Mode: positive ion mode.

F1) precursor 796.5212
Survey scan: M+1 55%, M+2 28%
86.0967 / 45 = C5H12N+
91.9490 / 15
91.9555 / 6
162.9563 / 100 = C2H5KO4P+
184.0740 / 64
508.1130 / 5
575.5028 / 5 = C37H67O4+
737.4560 / 13 = C39H71KO8P+ (loss of C3H9N)
Lipid PC 34:2 (C42H80NO8P, [M+K]+); chains and positions are not fixed. This ion alone may not settle the call. (p = 0.91). Elutes at 555 s. Collision energy 27.5.

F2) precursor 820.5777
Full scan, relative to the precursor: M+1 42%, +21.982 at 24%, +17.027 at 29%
86.0968 / 5 = C5H12N+
91.9522 / 4
184.0739 / 100 = C5H15NO4P+
Ion C47H83NO8P+, likely [M+H]+ of C47H82NO8P; structure open. Class: Glycerophospholipids. (p = 0.96). Elutes at 560 s. Collision energy 27.5.

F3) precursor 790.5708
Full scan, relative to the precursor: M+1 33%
86.0966 / 5 = C5H12N+
184.0739 / 100 = C5H15NO4P+
Lipid PC O-38:7 (C46H80NO7P, [M+H]+); chains and positions are not fixed. (p = 0.91). Elutes at 562 s. Collision energy 27.5.

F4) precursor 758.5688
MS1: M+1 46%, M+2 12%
184.0739 / 100 = C5H15NO4P+
Lipid PC 34:2 (C42H80NO8P, [M+H]+); chains and positions are not fixed. (p = 0.99). Elutes at 564 s. Collision energy 27.5.

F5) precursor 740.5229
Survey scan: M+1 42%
57.0705 / 21 = C4H9+
71.0860 / 18 = C5H11+
81.0703 / 25 = C6H9+
91.9518 / 50
95.0861 / 25 = C7H11+
119.0864 / 17 = C9H11+
184.0735 / 52 = C5H15NO4P+
203.1807 / 18 = C15H23+
313.2744 / 100 = C19H37O3+
599.5042 / 66 = C39H67O4+
The ion is C41H75NO8P+. Class: Glycerophospholipids. (p = 1.00). Elutes at 565 s. Collision energy 27.5.

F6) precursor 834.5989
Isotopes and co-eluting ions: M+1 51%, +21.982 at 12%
86.0967 / 5 = C5H12N+
184.0740 / 100 = C5H15NO4P+
PC 40:6, C48H84NO8P, [M+H]+; phosphatidylcholine by its class-specific fragments. Elutes at 568 s. Collision energy 27.5.

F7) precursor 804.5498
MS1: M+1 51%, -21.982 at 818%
69.0537 / 5
86.0967 / 39 = C5H12N+
91.9520 / 8
120.9665 / 5
146.9823 / 89 = C2H5NaO4P+
222.0145 / 26 = C4H10NNaO6P+
313.2744 / 12 = C19H37O3+
599.5075 / 11 = C39H67O4+
621.4865 / 100
745.4824 / 13 = C41H71NaO8P+ (loss of C3H9N)
Ion C44H80NNaO8P+, likely [M+Na]+ of C44H80NO8P; structure open. (p = 0.91). Elutes at 568 s. Collision energy 27.5.

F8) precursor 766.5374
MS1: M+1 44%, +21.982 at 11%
67.0545 / 20 = C5H7+
81.0700 / 21 = C6H9+
91.0546 / 18 = C7H7+
95.0860 / 30 = C7H11+
119.0860 / 19 = C9H11+
121.1015 / 19 = C9H13+
184.0741 / 44 = C5H15NO4P+
203.1802 / 17 = C15H23+
339.2902 / 100 = C21H39O3+
625.5219 / 55 = C41H69O4+
The ion is C43H77NO8P+. Class: Glycerophospholipids. (p = 1.00). Elutes at 568 s. Collision energy 27.5.

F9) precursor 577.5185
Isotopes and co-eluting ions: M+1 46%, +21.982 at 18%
57.0704 / 70 = C4H9+
69.0702 / 42 = C5H9+
71.0859 / 57 = C5H11+
81.0702 / 62 = C6H9+
83.0858 / 62 = C6H11+
85.1015 / 39 = C6H13+
95.0859 / 100 = C7H11+
97.1016 / 41 = C7H13+
109.1017 / 53 = C8H13+
577.5210 / 71 = precursor
Tentative composition C37H69O4+. Elutes at 568 s. Collision energy 27.5.

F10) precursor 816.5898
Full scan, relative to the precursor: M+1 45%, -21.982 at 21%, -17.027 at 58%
86.0967 / 4 = C5H12N+
91.9486 / 10
91.9550 / 5
184.0739 / 100 = C5H15NO4P+
Level 3: PC O-40:8 | C48H82NO7P | [M+H]+. Elutes at 569 s. Collision energy 27.5.

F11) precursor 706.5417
91.9499 / 7
91.9547 / 4
184.0739 / 100 = C5H15NO4P+
phosphatidylcholine; PC 30:0; C38H76NO8P; [M+H]+. Elutes at 569 s. Collision energy 27.5.

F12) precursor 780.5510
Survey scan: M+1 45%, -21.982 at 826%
86.0967 / 30 = C5H12N+
91.9536 / 7
146.9823 / 100 = C2H5NaO4P+
575.5060 / 17
597.4877 / 47
721.4820 / 9 = C39H71NaO8P+ (loss of C3H9N)
Ion C42H80NNaO8P+, likely [M+Na]+ of C42H80NO8P; structure open. (p = 0.97). Elutes at 571 s. Collision energy 27.5.

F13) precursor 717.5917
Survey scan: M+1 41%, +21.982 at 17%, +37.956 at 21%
86.0967 / 5 = C5H12N+
91.9524 / 8
184.0740 / 100 = C5H15NO4P+
576.5059 / 8
Ion C40H82N2O6P+, likely [M+H]+ of C40H81N2O6P; structure open. Class: Sphingolipids. (p = 0.97). Elutes at 571 s. Collision energy 27.5.

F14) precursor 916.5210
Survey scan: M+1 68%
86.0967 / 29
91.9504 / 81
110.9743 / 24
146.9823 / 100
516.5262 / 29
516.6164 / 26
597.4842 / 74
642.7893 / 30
No confident match or formula. Elutes at 572 s. Collision energy 27.5.

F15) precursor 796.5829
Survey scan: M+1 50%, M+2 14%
86.0967 / 4 = C5H12N+
184.0741 / 100 = C5H15NO4P+
Tentative composition C45H83NO8P+. Elutes at 574 s. Collision energy 27.5.

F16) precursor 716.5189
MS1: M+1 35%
71.0858 / 12 = C5H11+
81.0703 / 25 = C6H9+
83.0857 / 10 = C6H11+
91.9536 / 32
95.0859 / 18 = C7H11+
109.1019 / 15 = C8H13+
123.1172 / 9 = C9H15+
146.9819 / 23
184.0740 / 93 = C5H15NO4P+
575.5056 / 100 = C37H67O4+
The ion is C39H75NO8P+. Class: Glycerophospholipids. (p = 1.00). Elutes at 580 s. Collision energy 27.5.

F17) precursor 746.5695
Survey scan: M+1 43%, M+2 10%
184.0740 / 100 = C5H15NO4P+
Ion C41H81NO8P+, likely [M+H]+ of C41H80NO8P; structure open. Class: Glycerophospholipids. (p = 0.91). Elutes at 583 s. Collision energy 27.5.

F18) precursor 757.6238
86.0969 / 5 = C5H12N+
184.0740 / 100 = C5H15NO4P+
185.0775 / 39
186.0785 / 38 = C11H10N2O+•
187.0819 / 11
sphingomyelin; SM 38:2;O2; C43H85N2O6P; [M+H]+. Elutes at 584 s. Collision energy 27.5.

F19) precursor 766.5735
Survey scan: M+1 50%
86.0967 / 5 = C5H12N+
184.0741 / 100 = C5H15NO4P+
The ion is C44H81NO7P+. Class: Glycerophospholipids. (p = 1.00). Elutes at 587 s. Collision energy 27.5.

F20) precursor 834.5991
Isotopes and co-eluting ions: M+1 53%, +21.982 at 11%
86.0967 / 5 = C5H12N+
184.0740 / 100 = C5H15NO4P+
[M+H]+ of PC 40:6, C48H84NO8P (rule-based lipid annotation). Elutes at 589 s. Collision energy 27.5.

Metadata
MS platform: Thermo Q Exactive Orbitrap
Run type: pooled QC
Run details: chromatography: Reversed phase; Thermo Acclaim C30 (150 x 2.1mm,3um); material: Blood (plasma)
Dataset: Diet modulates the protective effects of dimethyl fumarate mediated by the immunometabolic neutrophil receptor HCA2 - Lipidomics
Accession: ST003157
